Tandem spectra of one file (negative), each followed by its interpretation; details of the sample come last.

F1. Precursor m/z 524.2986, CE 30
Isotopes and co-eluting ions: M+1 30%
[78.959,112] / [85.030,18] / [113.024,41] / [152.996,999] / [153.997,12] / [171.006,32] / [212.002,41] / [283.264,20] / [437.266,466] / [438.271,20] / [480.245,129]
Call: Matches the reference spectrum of LPS 18:0: C24H48NO9P, ion [M-H]-. Compound class: lysophosphatidylserine. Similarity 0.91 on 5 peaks. Elutes at 3.5 min.
Fragment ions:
437.266 C21H42O7P- (C3H5NO2 lost)
283.264 C18H35O2-
171.006 C3H8O6P-
152.996 C3H6O5P-
78.959 O3P-

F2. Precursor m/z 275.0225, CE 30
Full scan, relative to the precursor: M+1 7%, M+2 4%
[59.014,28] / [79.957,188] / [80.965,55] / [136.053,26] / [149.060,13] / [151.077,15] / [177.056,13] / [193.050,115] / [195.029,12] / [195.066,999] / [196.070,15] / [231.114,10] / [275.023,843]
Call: Dihydro-ferulic acid sulfate, C10H12O7S, [M-H]-, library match (level 2). SMILES O=C(O)CCc1ccc(OS(=O)(=O)O)c(OC)c1. (Phenylpropanoids and polyketides / Phenylpropanoic acids). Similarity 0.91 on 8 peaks. Elutes at 3.4 min.
Fragment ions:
275.023 precursor
195.066 C10H11O4- (SO3 lost)
151.077 C9H11O2- (CO5S lost)
149.060 C9H9O2- (CH2O5S lost)
80.965 HO3S- (C10H10O4 lost)
59.014 C2H3O2- acetate or sugar cross-ring ion

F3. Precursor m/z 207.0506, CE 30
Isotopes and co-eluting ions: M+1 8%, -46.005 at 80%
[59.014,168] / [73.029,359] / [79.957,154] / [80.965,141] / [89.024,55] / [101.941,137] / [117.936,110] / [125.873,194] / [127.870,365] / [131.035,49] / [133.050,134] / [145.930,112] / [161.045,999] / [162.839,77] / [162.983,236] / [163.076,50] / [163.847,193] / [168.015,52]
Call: The ion is C7H11O7-. Elutes at 3.6 min.
Fragment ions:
161.045 C6H9O5- (CH2O2 lost)
133.050 C5H9O4- (C2H2O3 lost)
131.035 C5H7O4- (C2H4O3 lost)
89.024 C3H5O3- (C4H6O4 lost)
73.029 C3H5O2- (C4H6O5 lost)
59.014 C2H3O2- (C5H8O5 lost)

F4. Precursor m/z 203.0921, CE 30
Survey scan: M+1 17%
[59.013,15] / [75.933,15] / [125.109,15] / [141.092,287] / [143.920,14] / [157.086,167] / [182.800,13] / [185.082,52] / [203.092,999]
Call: The ion is C9H15O5-. Elutes at 3.5 min.
Fragment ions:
203.092 precursor
185.082 C9H13O4- (H2O lost)
157.086 C8H13O3- (CH2O2 lost)
141.092 C8H13O2- (CH2O3 lost)
59.013 C2H3O2- (C7H12O3 lost)

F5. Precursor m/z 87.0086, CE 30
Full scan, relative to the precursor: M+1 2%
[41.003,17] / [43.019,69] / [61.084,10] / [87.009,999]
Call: The ion is C3H3O3-. Possibly formed in the source. Elutes at 3.6 min.
Fragment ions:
87.009 precursor
43.019 C2H3O- (CO2 lost)
41.003 C2HO- (CH2O2 lost)

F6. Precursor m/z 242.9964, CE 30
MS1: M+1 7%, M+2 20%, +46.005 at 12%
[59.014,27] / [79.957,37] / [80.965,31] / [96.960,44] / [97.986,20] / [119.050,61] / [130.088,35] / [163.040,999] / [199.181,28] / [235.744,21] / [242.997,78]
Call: Likely formula C9H8O6S ([M-H]-, ion C9H7O6S-). Likely class: Cinnamic acids and derivatives. Elutes at 3.4 min.
Fragment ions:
242.997 precursor
163.040 C9H7O3- (SO3 lost)
119.050 C8H7O- (CO5S lost)
96.960 HO4S- (C9H6O2 lost)

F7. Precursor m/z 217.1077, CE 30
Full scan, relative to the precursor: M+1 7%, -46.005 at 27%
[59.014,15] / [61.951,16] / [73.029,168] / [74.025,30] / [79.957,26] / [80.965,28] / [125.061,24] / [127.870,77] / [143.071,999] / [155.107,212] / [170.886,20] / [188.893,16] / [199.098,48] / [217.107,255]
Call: The ion is C10H17O5-. Elutes at 3.6 min.
Fragment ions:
217.107 precursor
199.098 C10H15O4- (H2O lost)
155.107 C9H15O2- (CH2O3 lost)
143.071 C7H11O3- (C3H6O2 lost)
73.029 C3H5O2- (C7H12O3 lost)

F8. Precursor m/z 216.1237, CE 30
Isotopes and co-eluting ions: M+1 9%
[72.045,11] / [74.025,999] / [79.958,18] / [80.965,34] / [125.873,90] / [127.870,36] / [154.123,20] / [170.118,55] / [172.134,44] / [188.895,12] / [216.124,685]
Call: The ion is C10H18NO4-. Likely class: Carboxylic acids and derivatives. Elutes at 3.4 min.
Fragment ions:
216.124 precursor
172.134 C9H18NO2- (CO2 lost)
170.118 C9H16NO2- (CH2O2 lost)
74.025 C2H4NO2- (C8H14O2 lost)

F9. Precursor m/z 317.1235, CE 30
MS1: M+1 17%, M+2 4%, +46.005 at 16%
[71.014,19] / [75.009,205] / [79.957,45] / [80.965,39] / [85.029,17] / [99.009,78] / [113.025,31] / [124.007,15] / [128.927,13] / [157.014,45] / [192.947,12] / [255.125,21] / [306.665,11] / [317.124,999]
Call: Likely formula C14H22O8 ([M-H]-, ion C14H21O8-). Elutes at 3.6 min.
Fragment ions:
317.124 precursor
157.014 C6H5O5- (C8H16O3 lost)
113.025 C5H5O3-
99.009 C4H3O3-
85.029 C4H5O2-
75.009 C2H3O3-
71.014 C3H3O2-

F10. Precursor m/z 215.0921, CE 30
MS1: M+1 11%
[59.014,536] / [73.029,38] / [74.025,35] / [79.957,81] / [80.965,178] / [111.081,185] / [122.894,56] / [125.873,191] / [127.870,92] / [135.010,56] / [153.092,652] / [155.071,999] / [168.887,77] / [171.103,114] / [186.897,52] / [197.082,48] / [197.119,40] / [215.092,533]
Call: The ion is C10H15O5-. Elutes at 3.6 min.
Fragment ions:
215.092 precursor
197.082 C10H13O4- (H2O lost)
171.103 C9H15O3- (CO2 lost)
155.071 C8H11O3- (C2H4O2 lost)
153.092 C9H13O2- (CH2O3 lost)
111.081 C7H11O- (C3H4O4 lost)
59.014 C2H3O2- (C8H12O3 lost)

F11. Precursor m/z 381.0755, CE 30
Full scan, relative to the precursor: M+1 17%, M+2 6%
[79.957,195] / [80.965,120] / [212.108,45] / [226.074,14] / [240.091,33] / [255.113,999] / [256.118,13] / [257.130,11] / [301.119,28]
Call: Formula only (level 4): C16H18N2O7S, [M-H]-. Elutes at 3.5 min.
Fragment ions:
255.113 C15H15N2O2- (CH2O5S lost)
212.108 C14H14NO- (C2H3NO6S lost)
80.965 HO3S-

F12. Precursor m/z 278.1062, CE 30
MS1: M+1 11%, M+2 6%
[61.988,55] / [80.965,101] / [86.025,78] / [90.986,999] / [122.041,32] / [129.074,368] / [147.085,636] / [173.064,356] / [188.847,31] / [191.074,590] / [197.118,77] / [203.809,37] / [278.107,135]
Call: Likely formula C11H21NO5S ([M-H]-, ion C11H20NO5S-). Likely class: Carboxylic acids and derivatives. Elutes at 3.5 min.
Chance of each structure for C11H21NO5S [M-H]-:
CCCCCC(O)C(SCC(N)C(=O)O)C(=O)O (in silico) 0.18
something else 0.82
Fragment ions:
278.107 precursor
197.118 C11H17O3- (H3NO2S lost)
191.074 C8H15O3S- (C3H5NO2 lost)
173.064 C8H13O2S- (C3H7NO3 lost)
147.085 C7H15OS- (C4H5NO4 lost)
129.074 C7H13S- (C4H7NO5 lost)
90.986 C2H3O2S- (C9H17NO3 lost)
86.025 C3H4NO2- (C8H16O3S lost)
80.965 HO3S- (C11H19NO2 lost)

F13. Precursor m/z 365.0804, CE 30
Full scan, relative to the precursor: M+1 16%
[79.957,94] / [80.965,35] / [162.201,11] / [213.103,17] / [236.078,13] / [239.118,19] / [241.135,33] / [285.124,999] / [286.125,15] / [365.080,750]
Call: Likely formula C16H18N2O6S ([M-H]-, ion C16H17N2O6S-). Elutes at 3.6 min.
Fragment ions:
365.080 precursor
285.124 C16H17N2O3- (SO3 lost)

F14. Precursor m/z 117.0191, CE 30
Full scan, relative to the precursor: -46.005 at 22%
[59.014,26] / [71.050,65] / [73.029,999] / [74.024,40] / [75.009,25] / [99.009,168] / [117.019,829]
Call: The ion is C4H5O4-. Elutes at 3.4 min.
Fragment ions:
117.019 precursor
99.009 C4H3O3- (H2O lost)
73.029 C3H5O2- (CO2 lost)

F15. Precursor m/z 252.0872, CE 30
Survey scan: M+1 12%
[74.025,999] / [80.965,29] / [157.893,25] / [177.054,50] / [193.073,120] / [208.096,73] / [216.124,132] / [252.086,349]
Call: Likely formula C12H15NO5 ([M-H]-, ion C12H14NO5-). Likely class: Carboxylic acids and derivatives. Elutes at 3.4 min.
Chance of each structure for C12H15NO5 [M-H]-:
2-[3-(3-hydroxy-4-methoxyphenyl)propanoylamino]acetic acid, COc1ccc(CCC(=O)NCC(=O)O)cc1O (in silico) 0.07
2-[3-(4-hydroxy-3-methoxyphenyl)propanoylamino]acetic acid, COc1cc(CCC(=O)NCC(=O)O)ccc1O (in silico) 0.04
something else 0.89
Fragment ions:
252.086 precursor
193.073 C10H11NO3-•
177.054 C10H9O3- (C2H5NO2 lost)
74.025 C2H4NO2- (C10H10O3 lost)

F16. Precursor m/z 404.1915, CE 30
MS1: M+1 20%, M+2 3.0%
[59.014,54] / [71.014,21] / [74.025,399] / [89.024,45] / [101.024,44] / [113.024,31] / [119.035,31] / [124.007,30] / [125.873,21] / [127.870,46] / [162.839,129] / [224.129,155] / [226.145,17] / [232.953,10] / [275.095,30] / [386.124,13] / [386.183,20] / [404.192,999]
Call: Likely formula C18H31NO9 ([M-H]-, ion C18H30NO9-). Elutes at 3.5 min.
Fragment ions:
404.192 precursor
224.129 C12H18NO3- (C6H12O6 lost)
119.035 C4H7O4-
113.024 C5H5O3-
101.024 C4H5O3-
89.024 C3H5O3-
74.025 C2H4NO2-
71.014 C3H3O2-
59.014 C2H3O2-

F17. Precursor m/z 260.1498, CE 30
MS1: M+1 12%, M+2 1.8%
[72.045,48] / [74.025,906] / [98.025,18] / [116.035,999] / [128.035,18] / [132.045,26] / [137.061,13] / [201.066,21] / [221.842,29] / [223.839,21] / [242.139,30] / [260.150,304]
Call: Likely formula C12H23NO5 ([M-H]-, ion C12H22NO5-). Likely class: Carboxylic acids and derivatives. Elutes at 3.5 min.
Fragment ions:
260.150 precursor
116.035 C4H6NO3- (C8H16O2 lost)
74.025 C2H4NO2- (C10H18O3 lost)
72.045 C3H6NO- (C9H16O4 lost)

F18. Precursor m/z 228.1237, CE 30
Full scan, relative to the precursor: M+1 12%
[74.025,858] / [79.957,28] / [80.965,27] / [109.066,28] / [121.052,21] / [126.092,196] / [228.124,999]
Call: Likely formula C11H19NO4 ([M-H]-, ion C11H18NO4-). Likely class: Carboxylic acids and derivatives. Elutes at 3.5 min.
Chance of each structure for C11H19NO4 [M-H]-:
CC1(C)CC(C(=O)NCC(=O)O)C(C)(C)O1 (in silico) 0.15
something else 0.85
Fragment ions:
228.124 precursor
126.092 C7H12NO- (C4H6O3 lost)
74.025 C2H4NO2- (C9H14O2 lost)

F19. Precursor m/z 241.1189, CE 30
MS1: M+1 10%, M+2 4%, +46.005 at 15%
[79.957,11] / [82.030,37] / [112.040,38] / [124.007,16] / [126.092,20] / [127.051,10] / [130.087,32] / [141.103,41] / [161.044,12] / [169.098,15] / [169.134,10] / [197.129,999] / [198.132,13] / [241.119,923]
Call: The ion is C11H17N2O4-. Likely class: Carboxylic acids and derivatives. Elutes at 3.5 min.
Fragment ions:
241.119 precursor
197.129 C10H17N2O2- (CO2 lost)
141.103 C7H13N2O- (C4H4O3 lost)

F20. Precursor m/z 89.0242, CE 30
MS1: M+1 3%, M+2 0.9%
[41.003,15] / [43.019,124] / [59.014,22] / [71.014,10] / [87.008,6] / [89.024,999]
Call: The ion is C3H5O3-. Elutes at 3.6 min.
Fragment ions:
89.024 precursor
71.014 C3H3O2- (H2O lost)
59.014 C2H3O2- (CH2O lost)
43.019 C2H3O- (CH2O2 lost)
41.003 C2HO- (CH4O2 lost)

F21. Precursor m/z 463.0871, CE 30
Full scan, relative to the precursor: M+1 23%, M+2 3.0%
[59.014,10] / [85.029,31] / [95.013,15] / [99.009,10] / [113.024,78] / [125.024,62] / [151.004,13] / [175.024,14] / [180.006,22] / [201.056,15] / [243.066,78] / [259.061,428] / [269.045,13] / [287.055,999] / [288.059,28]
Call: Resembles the [M-H]- spectrum of Chrysophanol glucuronide (Cc1cc(O)c2c(c1)C(=O)c1cccc(OC3OC(C(=O)O)C(O)C(O)C3O)c1C2=O, m/z 429.0827); the precursor differs by +H2O2. Formula C21H20O12, [M-H]-. Reads as two hydroxyls across a double bond. The formula is firmer than the structure. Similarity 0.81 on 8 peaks. Elutes at 3.4 min.
Fragment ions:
287.055 C15H11O6- (C6H8O6 lost)
259.061 C14H11O5-
175.024 C6H7O6-
113.024 C5H5O3-
99.009 C4H3O3-
95.013 C5H3O2-
85.029 C4H5O2-
59.014 C2H3O2-

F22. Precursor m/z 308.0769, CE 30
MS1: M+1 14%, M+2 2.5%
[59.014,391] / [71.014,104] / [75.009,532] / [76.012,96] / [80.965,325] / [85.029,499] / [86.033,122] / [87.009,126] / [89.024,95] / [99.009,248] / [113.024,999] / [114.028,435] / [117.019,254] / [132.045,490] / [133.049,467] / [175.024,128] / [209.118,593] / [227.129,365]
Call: Likely formula C14H15NO7 ([M-H]-, ion C14H14NO7-). Elutes at 3.4 min.
Chance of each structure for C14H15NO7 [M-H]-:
Indoxyl-beta-glucuronide, O=C(O)C1OC(Oc2c[nH]c3ccccc23)C(O)C(O)C1O 0.14
something else 0.86
Fragment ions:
175.024 C6H7O6- (C8H7NO lost)
132.045 C8H6NO- (C6H8O6 lost)
117.019 C4H5O4- (C10H9NO3 lost)
113.024 C5H5O3- (C9H9NO4 lost)
99.009 C4H3O3-
89.024 C3H5O3-
87.009 C3H3O3-
85.029 C4H5O2-
75.009 C2H3O3-
71.014 C3H3O2-
59.014 C2H3O2-

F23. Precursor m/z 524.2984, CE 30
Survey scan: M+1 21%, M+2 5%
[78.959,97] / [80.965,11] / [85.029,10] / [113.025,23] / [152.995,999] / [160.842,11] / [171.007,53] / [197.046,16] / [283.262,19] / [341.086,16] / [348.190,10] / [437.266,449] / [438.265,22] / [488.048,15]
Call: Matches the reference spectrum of LPS 18:0: C24H48NO9P, ion [M-H]-. Class: lysophosphatidylserine. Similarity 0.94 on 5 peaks. Elutes at 3.6 min.
Fragment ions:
437.266 C21H42O7P- (C3H5NO2 lost)
171.007 C3H8O6P-
152.995 C3H6O5P-
78.959 O3P-

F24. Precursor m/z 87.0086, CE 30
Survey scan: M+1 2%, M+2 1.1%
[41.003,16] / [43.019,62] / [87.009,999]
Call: The ion is C3H3O3-. Possibly formed in the source. Elutes at 3.4 min.
Fragment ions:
87.009 precursor
43.019 C2H3O- (CO2 lost)
41.003 C2HO- (CH2O2 lost)

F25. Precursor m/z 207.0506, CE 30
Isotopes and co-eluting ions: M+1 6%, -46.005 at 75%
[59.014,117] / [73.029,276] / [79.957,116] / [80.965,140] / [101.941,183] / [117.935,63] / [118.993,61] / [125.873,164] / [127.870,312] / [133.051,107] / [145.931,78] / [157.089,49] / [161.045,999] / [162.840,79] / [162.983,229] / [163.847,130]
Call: The ion is C7H11O7-. Elutes at 3.5 min.
Fragment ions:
161.045 C6H9O5- (CH2O2 lost)
133.051 C5H9O4- (C2H2O3 lost)
73.029 C3H5O2- (C4H6O5 lost)
59.014 C2H3O2- (C5H8O5 lost)

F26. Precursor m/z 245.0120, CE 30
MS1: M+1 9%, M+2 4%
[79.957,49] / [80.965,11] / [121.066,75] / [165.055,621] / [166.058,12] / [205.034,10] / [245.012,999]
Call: Likely formula C9H10O6S ([M-H]-, ion C9H9O6S-). Elutes at 3.5 min.
Chance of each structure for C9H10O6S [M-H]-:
2-[4-(sulfooxy)phenyl]propanoic acid, CC(C(=O)O)c1ccc(OS(=O)(=O)O)cc1 0.13
3-[4-(sulfooxy)phenyl]propanoic acid, O=C(O)CCc1ccc(OS(=O)(=O)O)cc1 0.12
3-(3-Hydroxyphenyl)propionic acid sulfate, O=C(O)CCc1cccc(OS(=O)(=O)O)c1 0.11
something else 0.64
Fragment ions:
245.012 precursor
165.055 C9H9O3- (SO3 lost)
121.066 C8H9O- (CO5S lost)

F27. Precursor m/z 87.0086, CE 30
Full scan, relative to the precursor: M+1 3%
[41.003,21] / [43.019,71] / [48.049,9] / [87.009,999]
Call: The ion is C3H3O3-. Possibly formed in the source. Elutes at 3.5 min.
Fragment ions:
87.009 precursor
43.019 C2H3O- (CO2 lost)
41.003 C2HO- (CH2O2 lost)

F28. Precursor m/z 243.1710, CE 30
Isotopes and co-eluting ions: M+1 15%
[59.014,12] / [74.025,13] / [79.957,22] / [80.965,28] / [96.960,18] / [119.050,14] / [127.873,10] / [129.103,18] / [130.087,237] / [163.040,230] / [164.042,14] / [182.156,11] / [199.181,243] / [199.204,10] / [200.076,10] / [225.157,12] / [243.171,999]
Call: Likely formula C12H24N2O3 ([M-H]-, ion C12H23N2O3-). Likely class: Carboxylic acids and derivatives. Elutes at 3.5 min.
Chance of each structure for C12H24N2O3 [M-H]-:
H-Leu-Ile-OH, CCC(C)C(NC(=O)C(N)CC(C)C)C(=O)O 0.07
H-Ile-Leu-OH, CCC(C)C(N)C(=O)NC(CC(C)C)C(=O)O 0.04
Leucylleucine, CC(C)CC(N)C(=O)NC(CC(C)C)C(=O)O 0.03
something else 0.86
Fragment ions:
243.171 precursor
199.181 C11H23N2O- (CO2 lost)
182.156 C11H20NO- (CH3NO2 lost)
130.087 C6H12NO2- (C6H11NO lost)
129.103 C6H13N2O- (C6H10O2 lost)
119.050 C8H7O- (C4H16N2O2 lost)
74.025 C2H4NO2- (C10H19NO lost)
59.014 C2H3O2- (C10H20N2O lost)

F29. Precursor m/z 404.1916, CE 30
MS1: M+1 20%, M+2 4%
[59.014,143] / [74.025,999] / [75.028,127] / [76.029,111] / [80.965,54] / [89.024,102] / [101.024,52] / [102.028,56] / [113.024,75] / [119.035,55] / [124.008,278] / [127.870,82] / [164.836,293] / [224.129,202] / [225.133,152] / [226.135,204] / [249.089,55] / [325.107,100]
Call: Likely formula C18H31NO9 ([M-H]-, ion C18H30NO9-). Elutes at 3.5 min.
Fragment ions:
226.135 C16H18O-•
225.133 C9H21O6- (C9H9NO3 lost)
224.129 C12H18NO3- (C6H12O6 lost)
119.035 C4H7O4-
113.024 C5H5O3-
101.024 C4H5O3-
89.024 C3H5O3-
74.025 C2H4NO2-
59.014 C2H3O2-

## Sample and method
Species: Mus musculus
Acquired on: Thermo Orbitrap Exploris 120
Study design: Young mice were gavaged with sodium fluoride at low or high dose or with saline for 8 weeks to test how fluoride affects the intestinal barrier and gut microbiota. Ileal contents were profiled by untargeted metabolomics to link metabolite changes to barrier and cytoskeleton effects.
Treatment: saline control (gavage)
Extract: 80% methanol-water
Dose: 0 mg/kg
Material: ileal contents
Time: 8 weeks
Strain: C57BL/6J
Data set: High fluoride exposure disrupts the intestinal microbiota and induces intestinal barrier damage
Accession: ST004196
